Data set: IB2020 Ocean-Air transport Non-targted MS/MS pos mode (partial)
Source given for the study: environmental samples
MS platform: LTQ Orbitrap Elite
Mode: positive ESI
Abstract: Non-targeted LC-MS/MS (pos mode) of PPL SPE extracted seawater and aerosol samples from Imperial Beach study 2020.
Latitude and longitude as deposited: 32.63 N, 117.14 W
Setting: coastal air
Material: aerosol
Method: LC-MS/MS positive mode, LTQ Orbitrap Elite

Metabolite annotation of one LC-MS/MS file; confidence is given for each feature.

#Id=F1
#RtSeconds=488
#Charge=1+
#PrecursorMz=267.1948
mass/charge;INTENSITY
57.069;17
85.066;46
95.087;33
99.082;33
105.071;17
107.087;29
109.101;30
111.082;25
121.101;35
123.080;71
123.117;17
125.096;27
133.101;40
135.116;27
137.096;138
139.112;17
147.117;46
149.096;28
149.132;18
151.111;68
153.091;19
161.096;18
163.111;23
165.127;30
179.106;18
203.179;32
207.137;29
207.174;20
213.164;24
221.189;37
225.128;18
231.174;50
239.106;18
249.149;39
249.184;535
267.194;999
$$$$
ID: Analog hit: FA 18:2;O | [M+H]+ | delta -30.0470 | -C2H6. Likely C16H26O3, observed as [M+H]+. The link is tentative.
Peak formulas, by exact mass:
  267.194 C16H27O3+ precursor
  249.184 C16H25O2+
  231.174 C16H23O+
  221.189 C15H25O+
  213.164 C16H21+
  203.179 C15H23+
  179.106 C11H15O2+
  165.127 C11H17O+
  163.111 C11H15O+
  151.111 C10H15O+
  149.132 C11H17+
  149.096 C10H13O+
  147.117 C11H15+
  139.112 C9H15O+
  137.096 C9H13O+
  135.116 C10H15+
  133.101 C10H13+
  123.117 C9H15+
  123.080 C8H11O+
  121.101 C9H13+
  109.101 C8H13+

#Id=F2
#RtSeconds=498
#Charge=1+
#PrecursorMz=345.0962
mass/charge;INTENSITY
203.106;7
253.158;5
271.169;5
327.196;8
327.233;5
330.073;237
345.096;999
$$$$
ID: C18H17O7+; most likely C18H16O7 as [M+H]+. No structure assigned. (p = 0.97).
Peak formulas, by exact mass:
  345.096 C18H17O7+ precursor
  330.073 C17H14O7+•
Chance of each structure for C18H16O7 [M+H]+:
  Eupatilin, COc1ccc(-c2cc(=O)c3c(O)c(OC)c(O)cc3o2)cc1OC: 0.13
  Ayanin, COc1cc(O)c2c(=O)c(OC)c(-c3ccc(OC)c(O)c3)oc2c1: 0.07
  Cirsilineol, COc1cc(-c2cc(=O)c3c(O)c(OC)c(OC)cc3o2)ccc1O: 0.07
  Pachypodol, COc1cc(O)c2c(=O)c(OC)c(-c3ccc(O)c(OC)c3)oc2c1: 0.05
  santin, COc1ccc(-c2oc3cc(O)c(OC)c(O)c3c(=O)c2OC)cc1: 0.03
  something else: 0.65

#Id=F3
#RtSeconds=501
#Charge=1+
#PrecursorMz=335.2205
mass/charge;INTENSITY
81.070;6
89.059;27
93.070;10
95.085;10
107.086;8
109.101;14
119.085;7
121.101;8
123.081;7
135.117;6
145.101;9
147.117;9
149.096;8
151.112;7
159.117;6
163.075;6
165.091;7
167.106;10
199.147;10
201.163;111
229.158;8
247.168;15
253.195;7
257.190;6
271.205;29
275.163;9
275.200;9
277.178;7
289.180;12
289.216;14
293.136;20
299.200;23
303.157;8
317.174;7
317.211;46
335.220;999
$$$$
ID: Ion formula C20H31O4+; adduct and structure open. (p = 1.00).
Peak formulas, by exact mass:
  335.220 C20H31O4+ precursor
  317.211 C20H29O3+
  299.200 C20H27O2+
  289.216 C19H29O2+
  277.178 C17H25O3+
  275.200 C18H27O2+
  275.163 C17H23O3+
  271.205 C19H27O+
  253.195 C19H25+
  247.168 C16H23O2+
  229.158 C16H21O+
  201.163 C15H21+
  199.147 C15H19+
  167.106 C10H15O2+
  165.091 C10H13O2+
  163.075 C10H11O2+
  159.117 C12H15+
  151.112 C10H15O+
  149.096 C10H13O+
  147.117 C11H15+
  145.101 C11H13+
  135.117 C10H15+
  123.081 C8H11O+
  121.101 C9H13+
  119.085 C9H11+
  109.101 C8H13+
  107.086 C8H11+
  95.085 C7H11+
  93.070 C7H9+
  81.070 C6H9+

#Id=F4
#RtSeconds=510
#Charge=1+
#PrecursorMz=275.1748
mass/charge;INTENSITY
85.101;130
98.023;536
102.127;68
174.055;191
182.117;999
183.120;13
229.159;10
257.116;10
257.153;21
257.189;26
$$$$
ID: C16H23N2O2+; most likely C16H22N2O2 as [M+H]+. No structure assigned. Class: Benzene and substituted derivatives. (p = 0.97).
Peak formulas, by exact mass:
  182.117 C10H16NO2+
  174.055 C10H8NO2+
  102.127 C6H16N+
  98.023 C4H4NO2+
  85.101 C6H13+

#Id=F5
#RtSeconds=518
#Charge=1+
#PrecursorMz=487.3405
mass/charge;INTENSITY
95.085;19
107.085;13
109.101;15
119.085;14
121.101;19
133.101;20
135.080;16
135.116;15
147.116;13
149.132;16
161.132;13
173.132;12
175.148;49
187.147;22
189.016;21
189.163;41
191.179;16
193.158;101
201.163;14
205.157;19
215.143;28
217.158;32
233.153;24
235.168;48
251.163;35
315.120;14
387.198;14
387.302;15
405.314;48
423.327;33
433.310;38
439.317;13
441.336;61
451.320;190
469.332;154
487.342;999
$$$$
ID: C30H47O5+; most likely C30H46O5 as [M+H]+. No structure assigned. (p = 0.92).
Peak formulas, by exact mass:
  487.342 C30H47O5+ precursor
  451.320 C30H43O3+
  441.336 C29H45O3+
  433.310 C30H41O2+
  405.314 C29H41O+
  387.302 C29H39+
  251.163 C15H23O3+
  235.168 C15H23O2+
  233.153 C15H21O2+
  217.158 C15H21O+
  215.143 C15H19O+
  205.157 C14H21O+
  201.163 C15H21+
  193.158 C13H21O+
  191.179 C14H23+
  189.163 C14H21+
  187.147 C14H19+
  175.148 C13H19+
  173.132 C13H17+
  161.132 C12H17+
  149.132 C11H17+
  147.116 C11H15+
  135.116 C10H15+
  135.080 C9H11O+
  133.101 C10H13+
  121.101 C9H13+
  119.085 C9H11+
  109.101 C8H13+
  107.085 C8H11+
  95.085 C7H11+
Chance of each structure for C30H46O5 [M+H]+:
  CC1(C(=O)O)CCC2(C)CCC3(C)C(=CC(=O)C4C5(C)CC(O)C(O)C(C)(C)C5CCC43C)C2C1: 0.06
  24-Hydroxyglycyrrhetic acid, CC1(C(=O)O)CCC2(C)CCC3(C)C(=CC(=O)C4C5(C)CCC(O)C(C)(CO)C5CCC43C)C2C1: 0.04
  something else: 0.90

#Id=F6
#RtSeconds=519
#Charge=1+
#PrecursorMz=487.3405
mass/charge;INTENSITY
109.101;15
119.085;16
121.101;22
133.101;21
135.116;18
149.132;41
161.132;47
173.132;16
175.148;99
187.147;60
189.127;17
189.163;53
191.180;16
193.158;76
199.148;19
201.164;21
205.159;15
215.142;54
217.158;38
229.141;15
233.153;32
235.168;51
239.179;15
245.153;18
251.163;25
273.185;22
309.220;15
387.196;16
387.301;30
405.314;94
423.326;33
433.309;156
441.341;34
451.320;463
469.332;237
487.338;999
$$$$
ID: C30H47O5+; most likely C30H46O5 as [M+H]+. No structure assigned. (p = 0.96).
Peak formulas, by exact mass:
  487.338 C30H47O5+ precursor
  469.332 C30H45O4+
  451.320 C30H43O3+
  433.309 C30H41O2+
  405.314 C29H41O+
  251.163 C15H23O3+
  235.168 C15H23O2+
  233.153 C15H21O2+
  217.158 C15H21O+
  215.142 C15H19O+
  201.164 C15H21+
  199.148 C15H19+
  193.158 C13H21O+
  189.163 C14H21+
  187.147 C14H19+
  175.148 C13H19+
  161.132 C12H17+
  149.132 C11H17+
  133.101 C10H13+
  121.101 C9H13+

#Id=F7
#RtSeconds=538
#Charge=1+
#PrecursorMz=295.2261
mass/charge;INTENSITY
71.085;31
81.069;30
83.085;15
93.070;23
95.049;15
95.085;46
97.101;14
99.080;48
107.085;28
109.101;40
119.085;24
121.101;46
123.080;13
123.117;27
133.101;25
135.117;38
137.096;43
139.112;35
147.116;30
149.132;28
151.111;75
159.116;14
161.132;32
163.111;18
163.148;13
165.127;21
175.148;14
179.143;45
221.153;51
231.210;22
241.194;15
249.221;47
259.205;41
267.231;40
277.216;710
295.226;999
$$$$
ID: C18H31O3+; most likely C18H30O3 as [M+H]+. No structure assigned. (p = 0.90).
Peak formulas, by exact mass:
  295.226 C18H31O3+ precursor
  277.216 C18H29O2+
  267.231 C17H31O2+
  259.205 C18H27O+
  249.221 C17H29O+
  221.153 C14H21O2+
  179.143 C12H19O+
  161.132 C12H17+
  151.111 C10H15O+
  147.116 C11H15+
  139.112 C9H15O+
  137.096 C9H13O+
  135.117 C10H15+
  121.101 C9H13+
  109.101 C8H13+
  107.085 C8H11+
  99.080 C6H11O+
  95.085 C7H11+
  81.069 C6H9+
  71.085 C5H11+

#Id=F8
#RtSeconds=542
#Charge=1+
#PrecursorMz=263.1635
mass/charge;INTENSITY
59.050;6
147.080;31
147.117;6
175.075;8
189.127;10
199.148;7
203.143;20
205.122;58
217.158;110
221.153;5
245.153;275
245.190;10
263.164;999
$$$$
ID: Ion formula C16H23O3+; adduct and structure open. (p = 1.00).
Peak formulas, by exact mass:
  263.164 C16H23O3+ precursor
  245.153 C16H21O2+
  217.158 C15H21O+
  205.122 C13H17O2+
  203.143 C14H19O+
  147.080 C10H11O+

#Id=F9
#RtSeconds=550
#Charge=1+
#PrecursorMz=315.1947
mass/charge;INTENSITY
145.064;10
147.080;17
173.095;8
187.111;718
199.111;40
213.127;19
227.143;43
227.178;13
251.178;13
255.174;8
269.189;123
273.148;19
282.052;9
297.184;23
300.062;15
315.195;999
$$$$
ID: [M+H]+ of 1,4a-dimethyl-9-oxo-7-propan-2-yl-3,4,10,10a-tetrahydro-2H-phenanthrene-1-carboxylic acid (C20H26O3); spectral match. CC(C)c1ccc2c(c1)C(=O)CC1C(C)(C(=O)O)CCCC21C.
Peak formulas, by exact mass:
  315.195 C20H27O3+ precursor
  273.148 C17H21O3+
  269.189 C19H25O+
  251.178 C19H23+
  227.143 C16H19O+
  213.127 C15H17O+
  199.111 C14H15O+
  187.111 C13H15O+
  173.095 C12H13O+
  147.080 C10H11O+
  145.064 C10H9O+

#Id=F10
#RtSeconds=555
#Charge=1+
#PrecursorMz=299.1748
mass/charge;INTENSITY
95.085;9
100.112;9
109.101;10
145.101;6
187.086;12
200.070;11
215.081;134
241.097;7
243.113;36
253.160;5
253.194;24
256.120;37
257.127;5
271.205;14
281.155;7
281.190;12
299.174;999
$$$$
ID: Tentative: 6PPD-quinone (C18H22N2O2, [M+H]+), CC(C)CC(C)NC1=CC(=O)C(Nc2ccccc2)=CC1=O, or a close isomer.
Peak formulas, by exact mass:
  299.174 C18H23N2O2+ precursor
  256.120 C15H16N2O2+•
  241.097 C14H13N2O2+
  215.081 C12H11N2O2+
  187.086 C11H11N2O+
  100.112 C6H14N+

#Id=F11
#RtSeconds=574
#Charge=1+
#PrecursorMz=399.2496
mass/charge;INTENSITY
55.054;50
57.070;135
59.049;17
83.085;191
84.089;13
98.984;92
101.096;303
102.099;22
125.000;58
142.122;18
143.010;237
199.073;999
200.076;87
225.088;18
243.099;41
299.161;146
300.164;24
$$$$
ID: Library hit: Tri(butoxyethyl)phosphate; C18H39O7P; [M+H]+; CCCCOCCOP(=O)(OCCOCCCC)OCCOCCCC.
Peak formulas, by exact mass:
  299.161 C12H28O6P+
  243.099 C8H20O6P+
  225.088 C8H18O5P+
  199.073 C6H16O5P+
  143.010 C2H8O5P+
  125.000 C2H6O4P+
  101.096 C6H13O+
  98.984 H4O4P+
  83.085 C6H11+
  59.049 C3H7O+
  57.070 C4H9+

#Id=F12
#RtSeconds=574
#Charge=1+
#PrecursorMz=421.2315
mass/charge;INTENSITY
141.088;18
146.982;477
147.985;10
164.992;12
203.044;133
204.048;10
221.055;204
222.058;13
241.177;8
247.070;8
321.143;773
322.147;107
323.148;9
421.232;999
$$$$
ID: C18H39NaO7P+; most likely C18H39O7P as [M+Na]+. No structure assigned. Class: Organic phosphoric acids and derivatives. (p = 1.00).
Peak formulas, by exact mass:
  421.232 C18H39NaO7P+ precursor
  321.143 C12H27NaO6P+
  221.055 C6H15NaO5P+
  203.044 C6H13NaO4P+
  146.982 C2H5NaO4P+
Chance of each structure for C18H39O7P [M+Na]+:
  Tri(butoxyethyl)phosphate, CCCCOCCOP(=O)(OCCOCCCC)OCCOCCCC: 0.17
  something else: 0.83
